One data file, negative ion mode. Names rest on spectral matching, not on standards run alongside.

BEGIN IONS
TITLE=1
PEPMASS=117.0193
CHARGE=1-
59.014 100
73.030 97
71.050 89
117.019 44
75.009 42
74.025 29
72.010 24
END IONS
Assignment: Composition C4H5O4-; not identified further. Estimated probability 1.00. Retention 1469 s. Collision energy 40.
Annotated peaks: 59.014 = C2H3O2- loss of C2H2O2; 73.030 = C3H5O2- loss of CO2; 75.009 = C2H3O3- loss of C2H2O; 117.019 = C4H5O4- (precursor)

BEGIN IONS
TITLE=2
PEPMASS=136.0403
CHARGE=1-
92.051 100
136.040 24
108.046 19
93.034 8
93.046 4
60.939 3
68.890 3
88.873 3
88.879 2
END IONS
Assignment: Ion C7H6NO2-, likely [M-H]- of C7H7NO2; structure open. Estimated probability 0.98. Retention 1482 s. Collision energy 40.
Possible structures for C7H7NO2 [M-H]- (probability): 2-Aminobenzoic acid, Nc1ccccc1C(=O)O (0.05); N-hydroxy-N-phenylformamide, O=CN(O)c1ccccc1 (0.03); 4-aminobenzoic acid, Nc1ccc(C(=O)O)cc1 (0.03); other (0.89)
Annotated peaks: 92.051 = C6H6N- loss of CO2; 93.034 = C6H5O- loss of HNCO; 108.046 = C6H6NO- loss of CO; 136.040 = C7H6NO2- (precursor)

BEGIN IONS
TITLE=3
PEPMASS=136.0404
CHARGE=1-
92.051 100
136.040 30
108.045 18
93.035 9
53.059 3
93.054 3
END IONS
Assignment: Ion C7H6NO2-, likely [M-H]- of C7H7NO2; structure open. Estimated probability 0.98. Retention 1494 s. Collision energy 40.
Possible structures for C7H7NO2 [M-H]- (probability): 2-Aminobenzoic acid, Nc1ccccc1C(=O)O (0.05); N-hydroxy-N-phenylformamide, O=CN(O)c1ccccc1 (0.03); 4-aminobenzoic acid, Nc1ccc(C(=O)O)cc1 (0.03); other (0.89)
Annotated peaks: 92.051 = C6H6N- loss of CO2; 93.035 = C6H5O- loss of HNCO; 108.045 = C6H6NO- loss of CO; 136.040 = C7H6NO2- (precursor)

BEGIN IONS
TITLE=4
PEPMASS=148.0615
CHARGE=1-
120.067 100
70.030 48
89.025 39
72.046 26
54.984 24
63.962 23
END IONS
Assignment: Composition C5H10NO4-; not identified further. Estimated probability 0.99. Retention 1427 s. Collision energy 40.
Annotated peaks: 70.030 = C3H4NO- loss of C2H6O3; 72.046 = C3H6NO- loss of C2H4O3; 89.025 = C3H5O3- loss of C2H5NO; 120.067 = C4H10NO3- loss of CO

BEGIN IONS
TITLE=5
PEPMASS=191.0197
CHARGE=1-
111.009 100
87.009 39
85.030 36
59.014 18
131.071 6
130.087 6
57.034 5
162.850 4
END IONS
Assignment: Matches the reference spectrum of Citric acid. Formula C6H8O7, ion [M-H]-, structure O=C(O)CC(O)(CC(=O)O)C(=O)O. Class: Carboxylic acids and derivatives. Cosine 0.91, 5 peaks. Retention 1462 s. Collision energy 40.
Annotated peaks: 57.034 = C3H5O-; 59.014 = C2H3O2- acetate or sugar cross-ring ion; 85.030 = C4H5O2-; 87.009 = C3H3O3-; 111.009 = C5H3O3- loss of CH4O4

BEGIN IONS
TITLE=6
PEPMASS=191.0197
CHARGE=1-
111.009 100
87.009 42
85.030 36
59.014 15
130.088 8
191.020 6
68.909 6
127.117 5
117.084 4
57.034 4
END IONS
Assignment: Neutral formula C6H8O7 ([M-H]-); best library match Citric acid, SMILES OC(=O)C(O)(CC(=O)O)CC(=O)O. Belongs to Organic acids and derivatives / Carboxylic acids and derivatives. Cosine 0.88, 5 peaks. Retention 1429 s. Collision energy 40.
Annotated peaks: 57.034 = C3H5O-; 59.014 = C2H3O2- acetate or sugar cross-ring ion; 85.030 = C4H5O2-; 87.009 = C3H3O3-; 111.009 = C5H3O3- loss of CH4O4; 191.020 = C6H7O7- (precursor)

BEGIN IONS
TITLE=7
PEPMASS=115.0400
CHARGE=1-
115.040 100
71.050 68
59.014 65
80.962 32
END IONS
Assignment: Composition C5H7O3-; not identified further. Estimated probability 1.00. Retention 1477 s. Collision energy 40.
Annotated peaks: 59.014 = C2H3O2- loss of C3H4O; 71.050 = C4H7O- loss of CO2; 115.040 = C5H7O3- (precursor)

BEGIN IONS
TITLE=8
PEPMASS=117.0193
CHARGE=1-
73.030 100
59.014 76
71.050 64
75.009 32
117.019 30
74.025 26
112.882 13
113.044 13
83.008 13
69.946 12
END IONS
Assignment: Composition C4H5O4-; not identified further. Estimated probability 1.00. Retention 1447 s. Collision energy 40.
Annotated peaks: 59.014 = C2H3O2- loss of C2H2O2; 73.030 = C3H5O2- loss of CO2; 75.009 = C2H3O3- loss of C2H2O; 117.019 = C4H5O4- (precursor)

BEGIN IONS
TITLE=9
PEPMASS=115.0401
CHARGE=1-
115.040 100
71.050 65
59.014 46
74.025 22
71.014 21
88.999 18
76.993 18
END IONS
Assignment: Composition C5H7O3-; not identified further. Estimated probability 1.00. Retention 1422 s. Collision energy 40.
Annotated peaks: 59.014 = C2H3O2- loss of C3H4O; 71.014 = C3H3O2- loss of C2H4O; 71.050 = C4H7O- loss of CO2; 115.040 = C5H7O3- (precursor)

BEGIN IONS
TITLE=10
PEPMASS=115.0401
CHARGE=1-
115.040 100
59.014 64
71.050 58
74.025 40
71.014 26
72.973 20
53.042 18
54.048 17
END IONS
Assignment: Composition C5H7O3-; not identified further. Estimated probability 1.00. Retention 1489 s. Collision energy 40.
Annotated peaks: 59.014 = C2H3O2- loss of C3H4O; 71.014 = C3H3O2- loss of C2H4O; 71.050 = C4H7O- loss of CO2; 115.040 = C5H7O3- (precursor)

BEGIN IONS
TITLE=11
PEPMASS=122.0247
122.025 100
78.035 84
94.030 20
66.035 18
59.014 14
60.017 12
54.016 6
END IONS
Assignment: No confident match or formula. Retention 1480 s. Collision energy 40.

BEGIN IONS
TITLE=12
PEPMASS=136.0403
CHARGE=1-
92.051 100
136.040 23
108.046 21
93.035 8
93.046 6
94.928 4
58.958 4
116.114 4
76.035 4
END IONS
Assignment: Ion C7H6NO2-, likely [M-H]- of C7H7NO2; structure open. Estimated probability 0.97. Retention 1449 s. Collision energy 40.
Possible structures for C7H7NO2 [M-H]- (probability): 2-Aminobenzoic acid, Nc1ccccc1C(=O)O (0.05); N-hydroxy-N-phenylformamide, O=CN(O)c1ccccc1 (0.03); 4-aminobenzoic acid, Nc1ccc(C(=O)O)cc1 (0.03); other (0.89)
Annotated peaks: 92.051 = C6H6N- loss of CO2; 93.035 = C6H5O- loss of HNCO; 108.046 = C6H6NO- loss of CO; 136.040 = C7H6NO2- (precursor)

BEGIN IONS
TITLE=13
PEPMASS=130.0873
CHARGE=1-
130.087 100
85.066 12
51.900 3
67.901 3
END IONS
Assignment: Composition C6H12NO2-; not identified further. Estimated probability 1.00. Retention 1431 s. Collision energy 40.
Annotated peaks: 85.066 = C5H9O- loss of CH3NO; 130.087 = C6H12NO2- (precursor)

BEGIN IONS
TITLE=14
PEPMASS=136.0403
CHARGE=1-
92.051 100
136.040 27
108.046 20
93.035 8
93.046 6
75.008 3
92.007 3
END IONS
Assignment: Ion C7H6NO2-, likely [M-H]- of C7H7NO2; structure open. Estimated probability 0.98. Retention 1471 s. Collision energy 40.
Possible structures for C7H7NO2 [M-H]- (probability): 2-Aminobenzoic acid, Nc1ccccc1C(=O)O (0.05); N-hydroxy-N-phenylformamide, O=CN(O)c1ccccc1 (0.03); 4-aminobenzoic acid, Nc1ccc(C(=O)O)cc1 (0.03); other (0.89)
Annotated peaks: 92.051 = C6H6N- loss of CO2; 93.035 = C6H5O- loss of HNCO; 108.046 = C6H6NO- loss of CO; 136.040 = C7H6NO2- (precursor)

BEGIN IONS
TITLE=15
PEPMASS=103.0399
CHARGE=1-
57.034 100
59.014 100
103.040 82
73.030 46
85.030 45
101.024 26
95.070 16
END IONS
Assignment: Composition C4H7O3-; not identified further. Estimated probability 1.00. Retention 1473 s. Collision energy 40.
Annotated peaks: 57.034 = C3H5O- loss of CH2O2; 59.014 = C2H3O2- loss of C2H4O; 73.030 = C3H5O2- loss of CH2O; 85.030 = C4H5O2- loss of H2O; 103.040 = C4H7O3- (precursor)

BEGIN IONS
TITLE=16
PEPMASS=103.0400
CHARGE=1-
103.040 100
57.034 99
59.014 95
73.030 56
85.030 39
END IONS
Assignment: Composition C4H7O3-; not identified further. Estimated probability 1.00. Retention 1451 s. Collision energy 40.
Annotated peaks: 57.034 = C3H5O- loss of CH2O2; 59.014 = C2H3O2- loss of C2H4O; 73.030 = C3H5O2- loss of CH2O; 85.030 = C4H5O2- loss of H2O; 103.040 = C4H7O3- (precursor)

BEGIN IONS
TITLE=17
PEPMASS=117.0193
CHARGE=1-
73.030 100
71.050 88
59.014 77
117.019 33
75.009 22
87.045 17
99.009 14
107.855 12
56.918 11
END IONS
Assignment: Composition C4H5O4-; not identified further. Estimated probability 1.00. Retention 1424 s. Collision energy 40.
Annotated peaks: 59.014 = C2H3O2- loss of C2H2O2; 73.030 = C3H5O2- loss of CO2; 75.009 = C2H3O3- loss of C2H2O; 99.009 = C4H3O3- loss of H2O; 117.019 = C4H5O4- (precursor)

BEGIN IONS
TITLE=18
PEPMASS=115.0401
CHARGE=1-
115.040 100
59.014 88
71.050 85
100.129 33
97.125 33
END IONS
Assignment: Composition C5H7O3-; not identified further. Estimated probability 1.00. Retention 1466 s. Collision energy 40.
Annotated peaks: 59.014 = C2H3O2- loss of C3H4O; 71.050 = C4H7O- loss of CO2; 115.040 = C5H7O3- (precursor)

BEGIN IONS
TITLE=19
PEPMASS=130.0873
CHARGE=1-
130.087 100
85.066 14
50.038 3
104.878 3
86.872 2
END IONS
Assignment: Composition C6H12NO2-; not identified further. Estimated probability 1.00. Retention 1420 s. Collision energy 40.
Annotated peaks: 85.066 = C5H9O- loss of CH3NO; 130.087 = C6H12NO2- (precursor)

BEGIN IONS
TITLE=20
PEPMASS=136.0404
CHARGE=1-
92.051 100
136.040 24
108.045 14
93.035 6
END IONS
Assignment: Ion C7H6NO2-, likely [M-H]- of C7H7NO2; structure open. Estimated probability 0.98. Retention 1438 s. Collision energy 40.
Possible structures for C7H7NO2 [M-H]- (probability): 2-Aminobenzoic acid, Nc1ccccc1C(=O)O (0.05); N-hydroxy-N-phenylformamide, O=CN(O)c1ccccc1 (0.03); 4-aminobenzoic acid, Nc1ccc(C(=O)O)cc1 (0.03); other (0.89)
Annotated peaks: 92.051 = C6H6N- loss of CO2; 93.035 = C6H5O- loss of HNCO; 108.045 = C6H6NO- loss of CO; 136.040 = C7H6NO2- (precursor)

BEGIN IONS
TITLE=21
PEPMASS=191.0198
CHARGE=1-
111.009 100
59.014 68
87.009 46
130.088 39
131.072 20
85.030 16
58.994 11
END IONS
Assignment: Ion C6H7O7-, likely [M-H]- of C6H8O7; structure open. Estimated probability 0.94. Retention 1498 s. Collision energy 40.
Possible structures for C6H8O7 [M-H]- (probability): Citric acid, O=C(O)CC(O)(CC(=O)O)C(=O)O (0.21); Isocitric acid, O=C(O)CC(C(=O)O)C(O)C(=O)O (0.08); 2,3,4,5-tetrahydroxy-6-oxohex-2-enoic acid, O=CC(O)C(O)C(O)=C(O)C(=O)O (0.07); other (0.64)
Annotated peaks: 59.014 = C2H3O2-; 85.030 = C4H5O2-; 87.009 = C3H3O3-; 111.009 = C5H3O3- loss of CH4O4

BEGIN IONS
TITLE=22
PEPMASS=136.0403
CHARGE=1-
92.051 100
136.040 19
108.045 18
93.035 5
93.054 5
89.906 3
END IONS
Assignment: Ion C7H6NO2-, likely [M-H]- of C7H7NO2; structure open. Estimated probability 0.98. Retention 1427 s. Collision energy 40.
Possible structures for C7H7NO2 [M-H]- (probability): 2-Aminobenzoic acid, Nc1ccccc1C(=O)O (0.05); N-hydroxy-N-phenylformamide, O=CN(O)c1ccccc1 (0.03); 4-aminobenzoic acid, Nc1ccc(C(=O)O)cc1 (0.03); other (0.89)
Annotated peaks: 92.051 = C6H6N- loss of CO2; 93.035 = C6H5O- loss of HNCO; 108.045 = C6H6NO- loss of CO; 136.040 = C7H6NO2- (precursor)

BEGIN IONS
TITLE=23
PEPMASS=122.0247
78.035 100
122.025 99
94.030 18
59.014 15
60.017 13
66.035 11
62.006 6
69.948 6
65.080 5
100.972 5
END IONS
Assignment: No annotation. Retention 1491 s. Collision energy 40.

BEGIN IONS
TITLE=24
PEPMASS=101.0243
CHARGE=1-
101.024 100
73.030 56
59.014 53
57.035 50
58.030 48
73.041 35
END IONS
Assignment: Ion C4H5O3-, likely [M-H]- of C4H6O3; structure open. Estimated probability 0.99. Retention 1435 s. Collision energy 40.
Possible structures for C4H6O3 [M-H]- (probability): 2-Oxobutyric acid, CCC(=O)C(=O)O (0.36); Methylmalonic acid semialdehyde, CC(C=O)C(=O)O (0.06); Methyl pyruvate, COC(=O)C(C)=O (0.05); 3-hydroxybut-2-enoic acid, CC(O)=CC(=O)O (0.04); 1-hydroxybutane-2,3-dione, CC(=O)C(=O)CO (in silico) (0.03); other (0.46)
Annotated peaks: 57.035 = C3H5O- loss of CO2; 59.014 = C2H3O2- loss of C2H2O; 73.030 = C3H5O2- loss of CO; 101.024 = C4H5O3- (precursor)

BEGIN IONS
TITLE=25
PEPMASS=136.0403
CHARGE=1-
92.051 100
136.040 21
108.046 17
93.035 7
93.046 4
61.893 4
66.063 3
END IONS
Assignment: Ion C7H6NO2-, likely [M-H]- of C7H7NO2; structure open. Estimated probability 0.98. Retention 1460 s. Collision energy 40.
Possible structures for C7H7NO2 [M-H]- (probability): 2-Aminobenzoic acid, Nc1ccccc1C(=O)O (0.05); N-hydroxy-N-phenylformamide, O=CN(O)c1ccccc1 (0.03); 4-aminobenzoic acid, Nc1ccc(C(=O)O)cc1 (0.03); other (0.89)
Annotated peaks: 92.051 = C6H6N- loss of CO2; 93.035 = C6H5O- loss of HNCO; 108.046 = C6H6NO- loss of CO; 136.040 = C7H6NO2- (precursor)

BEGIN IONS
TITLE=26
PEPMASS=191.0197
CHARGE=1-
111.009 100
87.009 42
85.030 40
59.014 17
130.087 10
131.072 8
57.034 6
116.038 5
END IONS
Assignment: Citric acid, C6H8O7, [M-H]-, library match (level 2). SMILES OC(=O)CC(O)(CC(=O)O)C(=O)O Regioisomers cannot be ruled out by MS2. Compound class: Organic acids and derivatives / Carboxylic acids and derivatives. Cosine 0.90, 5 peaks. Retention 1440 s. Collision energy 40.
Annotated peaks: 57.034 = C3H5O-; 59.014 = C2H3O2- acetate or sugar cross-ring ion; 85.030 = C4H5O2-; 87.009 = C3H3O3-; 111.009 = C5H3O3- loss of CH4O4

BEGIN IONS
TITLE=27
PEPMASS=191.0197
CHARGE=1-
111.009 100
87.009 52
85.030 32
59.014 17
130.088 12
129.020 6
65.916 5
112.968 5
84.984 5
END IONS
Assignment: Neutral formula C6H8O7 ([M-H]-); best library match Citric acid, SMILES O=C(O)CC(O)(CC(=O)O)C(=O)O. (Organic acids and derivatives > Carboxylic acids and derivatives). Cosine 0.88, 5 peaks. Retention 1451 s. Collision energy 40.
Annotated peaks: 59.014 = C2H3O2- acetate or sugar cross-ring ion; 85.030 = C4H5O2-; 87.009 = C3H3O3-; 111.009 = C5H3O3- loss of CH4O4; 129.020 = C5H5O4- loss of CH2O3

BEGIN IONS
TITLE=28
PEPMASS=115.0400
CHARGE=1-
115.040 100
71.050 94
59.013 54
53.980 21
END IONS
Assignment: Composition C5H7O3-; not identified further. Estimated probability 1.00. Retention 1433 s. Collision energy 40.
Annotated peaks: 59.013 = C2H3O2- loss of C3H4O; 71.050 = C4H7O- loss of CO2; 115.040 = C5H7O3- (precursor)

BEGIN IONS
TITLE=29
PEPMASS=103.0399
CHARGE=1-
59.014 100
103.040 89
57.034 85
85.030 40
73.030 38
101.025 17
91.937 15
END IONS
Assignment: Composition C4H7O3-; not identified further. Estimated probability 1.00. Retention 1462 s. Collision energy 40.
Annotated peaks: 57.034 = C3H5O- loss of CH2O2; 59.014 = C2H3O2- loss of C2H4O; 73.030 = C3H5O2- loss of CH2O; 85.030 = C4H5O2- loss of H2O; 103.040 = C4H7O3- (precursor)

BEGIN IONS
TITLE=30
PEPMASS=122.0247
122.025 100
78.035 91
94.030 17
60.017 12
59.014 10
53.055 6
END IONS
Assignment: No confident match or formula. Retention 1458 s. Collision energy 40.

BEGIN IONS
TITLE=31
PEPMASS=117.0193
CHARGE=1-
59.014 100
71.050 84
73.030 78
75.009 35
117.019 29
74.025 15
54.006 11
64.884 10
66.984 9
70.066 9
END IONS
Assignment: Composition C4H5O4-; not identified further. Estimated probability 1.00. Retention 1436 s. Collision energy 40.
Annotated peaks: 59.014 = C2H3O2- loss of C2H2O2; 73.030 = C3H5O2- loss of CO2; 75.009 = C2H3O3- loss of C2H2O; 117.019 = C4H5O4- (precursor)

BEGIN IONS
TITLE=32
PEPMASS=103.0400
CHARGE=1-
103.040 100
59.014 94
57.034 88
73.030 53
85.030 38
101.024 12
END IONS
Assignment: Composition C4H7O3-; not identified further. Estimated probability 1.00. Retention 1496 s. Collision energy 40.
Annotated peaks: 57.034 = C3H5O- loss of CH2O2; 59.014 = C2H3O2- loss of C2H4O; 73.030 = C3H5O2- loss of CH2O; 85.030 = C4H5O2- loss of H2O; 103.040 = C4H7O3- (precursor)

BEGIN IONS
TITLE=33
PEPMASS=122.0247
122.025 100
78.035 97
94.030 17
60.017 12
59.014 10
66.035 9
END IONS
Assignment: Unknown. Retention 1447 s. Collision energy 40.

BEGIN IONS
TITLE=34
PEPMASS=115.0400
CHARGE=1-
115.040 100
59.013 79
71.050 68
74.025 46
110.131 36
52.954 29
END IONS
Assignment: Composition C5H7O3-; not identified further. Estimated probability 1.00. Retention 1444 s. Collision energy 40.
Annotated peaks: 59.013 = C2H3O2- loss of C3H4O; 71.050 = C4H7O- loss of CO2; 115.040 = C5H7O3- (precursor)

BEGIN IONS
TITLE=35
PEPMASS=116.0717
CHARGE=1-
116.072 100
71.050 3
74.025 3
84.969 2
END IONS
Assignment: Composition C5H10NO2-; not identified further. Estimated probability 0.98. Retention 1433 s. Collision energy 40.
Annotated peaks: 71.050 = C4H7O- loss of CH3NO; 74.025 = C2H4NO2- loss of C3H6; 116.072 = C5H10NO2- (precursor)

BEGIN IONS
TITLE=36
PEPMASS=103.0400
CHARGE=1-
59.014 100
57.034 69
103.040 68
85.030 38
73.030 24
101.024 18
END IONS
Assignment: Composition C4H7O3-; not identified further. Estimated probability 1.00. Retention 1429 s. Collision energy 40.
Annotated peaks: 57.034 = C3H5O- loss of CH2O2; 59.014 = C2H3O2- loss of C2H4O; 73.030 = C3H5O2- loss of CH2O; 85.030 = C4H5O2- loss of H2O; 103.040 = C4H7O3- (precursor)

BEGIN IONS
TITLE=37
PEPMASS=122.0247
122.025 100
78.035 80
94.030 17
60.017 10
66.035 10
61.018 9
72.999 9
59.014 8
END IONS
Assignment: No confident match or formula. Retention 1469 s. Collision energy 40.

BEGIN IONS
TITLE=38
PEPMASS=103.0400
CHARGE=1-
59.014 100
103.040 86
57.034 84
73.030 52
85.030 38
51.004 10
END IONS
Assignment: Composition C4H7O3-; not identified further. Estimated probability 1.00. Retention 1440 s. Collision energy 40.
Annotated peaks: 57.034 = C3H5O- loss of CH2O2; 59.014 = C2H3O2- loss of C2H4O; 73.030 = C3H5O2- loss of CH2O; 85.030 = C4H5O2- loss of H2O; 103.040 = C4H7O3- (precursor)

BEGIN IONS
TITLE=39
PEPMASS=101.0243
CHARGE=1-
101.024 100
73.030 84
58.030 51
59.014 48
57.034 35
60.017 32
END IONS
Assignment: Ion C4H5O3-, likely [M-H]- of C4H6O3; structure open. Estimated probability 0.98. Retention 1469 s. Collision energy 40.
Possible structures for C4H6O3 [M-H]- (probability): 2-Oxobutyric acid, CCC(=O)C(=O)O (0.41); 2,5-dihydrofuran-2,4-diol, OC1=CC(O)OC1 (0.03); other (0.56)
Annotated peaks: 57.034 = C3H5O- loss of CO2; 59.014 = C2H3O2- loss of C2H2O; 73.030 = C3H5O2- loss of CO; 101.024 = C4H5O3- (precursor)

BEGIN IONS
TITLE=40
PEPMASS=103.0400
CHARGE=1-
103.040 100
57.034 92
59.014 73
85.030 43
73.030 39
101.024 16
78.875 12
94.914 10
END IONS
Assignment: Composition C4H7O3-; not identified further. Estimated probability 1.00. Retention 1484 s. Collision energy 40.
Annotated peaks: 57.034 = C3H5O- loss of CH2O2; 59.014 = C2H3O2- loss of C2H4O; 73.030 = C3H5O2- loss of CH2O; 85.030 = C4H5O2- loss of H2O; 103.040 = C4H7O3- (precursor)

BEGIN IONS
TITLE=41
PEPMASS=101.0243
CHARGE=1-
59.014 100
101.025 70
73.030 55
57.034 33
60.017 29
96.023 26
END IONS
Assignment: Ion C4H5O3-, likely [M-H]- of C4H6O3; structure open. Estimated probability 0.97. Retention 1480 s. Collision energy 40.
Possible structures for C4H6O3 [M-H]- (probability): 2-Oxobutyric acid, CCC(=O)C(=O)O (0.06); 3-hydroxybut-2-enoic acid, CC(O)=CC(=O)O (0.06); Methylmalonic acid semialdehyde, CC(C=O)C(=O)O (0.04); other (0.84)
Annotated peaks: 57.034 = C3H5O- loss of CO2; 59.014 = C2H3O2- loss of C2H2O; 73.030 = C3H5O2- loss of CO; 101.025 = C4H5O3- (precursor)

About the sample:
Source: Mus musculus
Mass spectrometer: Thermo Q Exactive Orbitrap
Run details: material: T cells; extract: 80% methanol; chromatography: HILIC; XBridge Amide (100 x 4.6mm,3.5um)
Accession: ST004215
